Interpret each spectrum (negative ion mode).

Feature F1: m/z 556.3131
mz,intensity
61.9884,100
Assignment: Level 4: C28H46NO10-. Collision energy 27.5.

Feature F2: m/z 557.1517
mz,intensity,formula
557.1504,90,precursor
539.1397,18,C24H27O14- (loss of H2O)
509.1303,98,C23H25O13- (loss of CH4O2)
453.1049,17,C20H21O12-
385.0782,12,C16H17O11-
313.0565,23,C13H13O9-
285.0617,21,C12H13O8-
195.0665,12,C10H11O4-
183.0300,15,C8H7O5-
180.0430,15,C9H8O4-•
169.0145,100,C7H5O5-
168.0067,17,C7H4O5-•
165.0196,21,C8H5O4-
151.0037,21,
125.0246,78,C6H5O3-
124.0167,34,C6H4O3-•
123.0090,37,
107.0141,22,
Assignment: Ion C24H29O15-, likely [M-H]- of C24H30O15; structure open. Estimated probability 0.98. Collision energy 27.5.

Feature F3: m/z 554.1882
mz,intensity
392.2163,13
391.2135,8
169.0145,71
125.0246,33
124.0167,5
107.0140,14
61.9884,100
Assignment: No confident match or formula. Collision energy 27.5.

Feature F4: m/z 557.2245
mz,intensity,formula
557.2247,100,precursor
509.1298,12,
453.1035,6,
313.0574,6,
211.0252,4,C9H7O6-
183.0304,3,
169.0145,41,C7H5O5-
168.0069,5,C7H4O5-•
165.0196,4,
151.0039,15,
141.0193,4,C6H5O4-
139.0037,3,
125.0246,32,C6H5O3-
124.0168,13,C6H4O3-•
123.0091,19,
107.0140,7,
71.0138,4,C3H3O2-
59.0138,5,C2H3O2-
Assignment: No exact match. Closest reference: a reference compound, CC1=CC(=O)CC(C)(C)C1CCC(C)OC1OC(COC(=O)c2cc(O)c(O)c(O)c2)C(O)C(O)C1O ([M-H]- 523.2185), shifted by +34.0055 (+H2O2). So [M-H]- of C26H38O13. Suggests two hydroxyls across a double bond. Treat the relationship as a lead only. Collision energy 27.5.

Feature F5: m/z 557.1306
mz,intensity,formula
557.1302,100,precursor
313.0568,22,C13H13O9-
243.0659,4,C14H11O4-
197.0609,5,C13H9O2-
169.0144,70,C7H5O5-
168.0065,5,
153.0196,7,C7H5O4-
151.0037,9,
137.0246,5,C7H5O3-
125.0246,61,C6H5O3-
124.0168,8,C6H4O3-•
123.0090,11,
109.0296,7,C6H5O2-
108.0219,6,
107.0140,12,
71.0139,4,C3H3O2-
69.0345,5,C4H5O-
61.9883,7,
Assignment: Ion formula C27H25O13-; adduct and structure open. Estimated probability 1.00. Collision energy 27.5.

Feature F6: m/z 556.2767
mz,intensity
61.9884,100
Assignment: Not annotated. Collision energy 27.5.

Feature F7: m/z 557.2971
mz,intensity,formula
526.2748,8,
525.2708,100,C27H41O10- (loss of CH4O)
315.1449,17,C15H23O7-
297.1349,7,C15H21O6-
241.1080,11,C12H17O5-
227.1290,8,C12H19O4-
223.0981,4,C12H15O4-
209.1185,66,C12H17O3-
197.1185,84,C11H17O3-
179.1080,28,C11H15O2-
163.1130,5,C11H15O-
161.0974,10,C11H13O-
151.1131,5,C10H15O-
125.0975,5,C8H13O-
83.0502,5,C5H7O-
69.0346,7,C4H5O-
Assignment: Ion formula C28H45O11-; adduct and structure open. Estimated probability 0.97. Collision energy 27.5.

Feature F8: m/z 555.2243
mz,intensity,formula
555.2277,7,precursor
508.2060,6,
507.2028,100,C29H31O8- (loss of CH4O2)
477.1924,20,C28H29O7- (loss of C2H6O3)
341.1399,7,C20H21O5-
329.1396,14,C19H21O5-
314.1162,6,
297.1138,10,C18H17O4-
195.0665,46,C10H11O4-
165.0559,74,C9H9O3-
164.0481,12,C9H8O3-•
150.0324,73,C8H6O3-•
149.0246,49,C8H5O3-
122.0375,14,C7H6O2-•
121.0297,13,C7H5O2-
71.0139,5,C3H3O2-
61.9884,20,
59.0139,13,C2H3O2-
Assignment: Ion formula C30H35O10-; adduct and structure open. Estimated probability 0.94. Collision energy 27.5.

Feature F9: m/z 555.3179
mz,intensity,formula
495.2964,50,C27H43O8- (loss of C2H4O2)
477.2850,5,C27H41O7- (loss of C2H6O3)
345.2070,6,C21H29O4-
319.1912,11,C19H27O4-
177.0558,12,C10H9O3-
175.0977,13,C8H15O4-
166.0635,4,
162.0324,13,C9H6O3-•
149.0456,6,C5H9O5-
101.0609,100,C5H9O2-
89.0245,19,C3H5O3-
87.0452,11,C4H7O2-
85.0296,5,C4H5O2-
83.0503,55,C5H7O-
73.0295,66,C3H5O2-
71.0138,17,C3H3O2-
61.9884,7,
59.0138,26,C2H3O2-
Assignment: Ion formula C29H47O10-; adduct and structure open. Estimated probability 0.91. Collision energy 27.5.

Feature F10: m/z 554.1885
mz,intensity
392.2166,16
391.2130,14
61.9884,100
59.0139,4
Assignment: Unassigned. Collision energy 27.5.

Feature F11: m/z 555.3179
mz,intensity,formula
495.2965,100,C27H43O8- (loss of C2H4O2)
477.2867,20,C27H41O7- (loss of C2H6O3)
465.2853,38,C26H41O7- (loss of C3H6O3)
447.2753,34,C26H39O6-
429.2650,20,C26H37O5-
411.2552,20,C26H35O4-
373.1150,13,C16H21O10-
335.1877,8,C19H27O5-
287.1656,12,C18H23O3-
269.1542,13,C18H21O2-
251.1446,10,C18H19O-
169.0143,21,C7H5O5-
159.1030,38,C8H15O3-
125.0246,18,C6H5O3-
96.9603,11,
83.0503,51,C5H7O-
59.0138,83,C2H3O2-
57.0345,7,C3H5O-
Assignment: Ion formula C29H47O10-; adduct and structure open. Class: Steroids and steroid derivatives. Estimated probability 0.99. Collision energy 27.5.

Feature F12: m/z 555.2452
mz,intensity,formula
496.2265,6,
495.2955,9,
495.2248,100,C25H35O10- (loss of C2H4O2)
403.1247,9,C17H23O11-
340.9930,5,
333.1711,44,C19H25O5-
315.1600,17,C19H23O4-
169.0143,12,C7H5O5-
125.0247,13,C6H5O3-
119.0351,5,C4H7O4-
113.0246,7,C5H5O3-
111.0453,5,C6H7O2-
101.0245,15,C4H5O3-
89.0245,14,C3H5O3-
85.0296,11,C4H5O2-
73.0297,5,C3H5O2-
71.0139,19,C3H3O2-
59.0138,41,C2H3O2-
Assignment: Ion formula C27H39O12-; adduct and structure open. Estimated probability 0.99. Collision energy 27.5.

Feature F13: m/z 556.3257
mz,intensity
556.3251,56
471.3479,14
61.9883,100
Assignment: Unassigned. Collision energy 27.5.

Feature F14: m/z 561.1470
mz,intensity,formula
561.1420,11,precursor
463.1097,46,C18H23O14- (loss of C5H6O2)
313.0568,37,C13H13O9-
300.9994,4,
295.0460,10,C13H11O8-
271.0454,6,C11H11O8-
241.0354,9,C10H9O7-
211.0248,8,C9H7O6-
169.0144,100,C7H5O5-
125.0246,52,C6H5O3-
113.0246,9,C5H5O3-
107.0142,6,
85.0295,7,C4H5O2-
71.0139,8,C3H3O2-
Assignment: Ion C23H29O16-, likely [M-H]- of C23H30O16; structure open. Estimated probability 0.99. Collision energy 27.5.

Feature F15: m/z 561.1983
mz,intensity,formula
561.1984,58,precursor
331.0671,11,C13H15O10-
271.0462,100,C11H11O8-
211.0250,71,C9H7O6-
169.0145,42,C7H5O5-
168.0066,16,C7H4O5-•
125.0246,29,C6H5O3-
124.0167,17,C6H4O3-•
107.0140,5,
59.0139,6,C2H3O2-
Assignment: Ion C28H33O12-, likely [M-H]- of C28H34O12; structure open. Estimated probability 0.98. Collision energy 27.5.

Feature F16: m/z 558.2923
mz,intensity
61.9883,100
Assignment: Level 4: C27H44NO11-. Collision energy 27.5.

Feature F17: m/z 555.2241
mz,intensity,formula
555.2191,12,precursor
507.2029,100,C29H31O8- (loss of CH4O2)
461.1608,8,C27H25O7- (loss of C3H10O3)
359.1503,26,C20H23O6-
344.1265,11,C19H20O6-•
313.1087,6,C18H17O5-
241.0503,6,C14H9O4-
195.0664,31,C10H11O4-
181.0509,7,C9H9O4-
165.0558,57,C9H9O3-
164.0480,5,
151.0402,9,C8H7O3-
150.0324,79,C8H6O3-•
149.0246,17,C8H5O3-
133.0296,6,C8H5O2-
122.0375,9,
109.0297,8,C6H5O2-
61.9884,6,
Assignment: Ion formula C30H35O10-; adduct and structure open. Estimated probability 0.99. Collision energy 27.5.

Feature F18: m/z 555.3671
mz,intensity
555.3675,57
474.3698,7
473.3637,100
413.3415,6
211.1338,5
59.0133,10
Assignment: No confident match or formula. Collision energy 27.5.

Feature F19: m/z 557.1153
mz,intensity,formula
509.1295,17,
454.1058,5,
453.1041,100,C20H21O12-
313.0560,14,C13H13O9-
301.0005,7,
275.0203,8,C13H7O7-
183.0301,5,C8H7O5-
169.0144,60,C7H5O5-
168.0066,8,
165.0191,7,C8H5O4-
151.0038,8,
139.0403,5,C7H7O3-
125.0247,35,C6H5O3-
124.0168,24,C6H4O3-•
123.0091,16,
107.0140,6,
103.0039,39,C3H3O4-
59.0138,33,C2H3O2-
Assignment: Ion formula probably C23H25O16-. Estimated probability 0.72. Collision energy 27.5.

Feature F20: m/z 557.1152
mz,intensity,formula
467.1203,100,C21H23O12- (loss of C2H2O4)
313.0577,17,C13H13O9-
300.9990,9,
275.0197,9,C13H7O7-
169.0145,51,C7H5O5-
168.0071,5,
153.0555,11,C8H9O3-
151.0040,6,
125.0247,34,C6H5O3-
124.0168,6,
123.0090,11,
88.9882,98,C2HO4-
60.9931,17,CHO3-
Assignment: Ion formula C23H25O16-; adduct and structure open. Estimated probability 0.96. Collision energy 27.5.

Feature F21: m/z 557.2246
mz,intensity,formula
557.2243,100,precursor
300.9995,3,
275.0203,3,
271.0466,11,
211.0250,9,C9H7O6-
181.0143,7,
169.0144,24,C7H5O5-
168.0065,5,C7H4O5-•
153.0195,4,C7H5O4-
151.0039,7,
139.0039,2,
125.0246,17,C6H5O3-
124.0168,7,C6H4O3-•
123.0090,13,
107.0140,4,
97.0296,3,C5H5O2-
71.0138,2,C3H3O2-
59.0138,4,C2H3O2-
Assignment: Level 3: related to the [M-H]- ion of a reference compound, CC1=CC(=O)CC(C)(C)C1CCC(C)OC1OC(COC(=O)c2cc(O)c(O)c(O)c2)C(O)C(O)C1O, with +H2O2 (+34.0055 Da). So [M-H]- of C26H38O13. Suggests two hydroxyls across a double bond. Treat the relationship as a lead only. Collision energy 27.5.

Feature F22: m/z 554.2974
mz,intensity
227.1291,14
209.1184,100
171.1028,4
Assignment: Not annotated. Collision energy 27.5.

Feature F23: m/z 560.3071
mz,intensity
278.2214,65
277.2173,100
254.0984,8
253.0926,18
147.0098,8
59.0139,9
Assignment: No confident match or formula. Collision energy 27.5.

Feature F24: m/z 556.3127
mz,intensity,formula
277.2174,100,C18H29O2-
253.0931,18,C9H17O8-
61.9883,7,
59.0139,5,C2H3O2-
Assignment: The ion is best explained as C28H46NO10-. Collision energy 27.5.

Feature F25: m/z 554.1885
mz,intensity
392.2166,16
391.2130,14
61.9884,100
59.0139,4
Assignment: Unknown. Collision energy 27.5.

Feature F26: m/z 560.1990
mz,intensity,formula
498.2074,7,
497.2033,100,
371.0979,7,C16H19O10-
177.0405,5,C6H9O6-
169.0144,32,C7H5O5-
168.0066,4,
151.0039,9,
125.0246,18,C6H5O3-
124.0168,7,
123.0089,12,
71.0139,5,C3H3O2-
61.9883,12,
59.0138,6,C2H3O2-
Assignment: Precursor ion composition C24H34NO14-; no structure assigned. Collision energy 27.5.

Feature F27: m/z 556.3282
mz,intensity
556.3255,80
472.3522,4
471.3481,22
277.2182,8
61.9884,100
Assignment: Unassigned. Collision energy 27.5.

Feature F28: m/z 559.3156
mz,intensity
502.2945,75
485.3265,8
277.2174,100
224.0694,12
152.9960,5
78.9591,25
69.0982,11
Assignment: No confident match or formula. Collision energy 27.5.

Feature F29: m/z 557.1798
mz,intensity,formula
341.1400,100,C20H21O5-
326.1151,41,
311.0926,48,
283.0969,22,
179.0562,21,C6H11O6-
169.0144,36,C7H5O5-
152.9154,15,
125.0248,30,C6H5O3-
119.0352,29,C4H7O4-
114.8660,14,
104.9576,14,
101.0244,38,C4H5O3-
89.0244,65,C3H5O3-
71.0137,39,C3H3O2-
66.9109,13,
61.9882,54,
59.0138,78,C2H3O2-
Assignment: Ion formula C26H34ClO11-; adduct and structure open. Estimated probability 1.00. Collision energy 27.5.

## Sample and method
Study organism: Stachyurus yunnanensis
Acquired on: Q Exactive
Project: Reference metabolome of Stachyurus yunnanensis, several tissues, redundant spectra removed
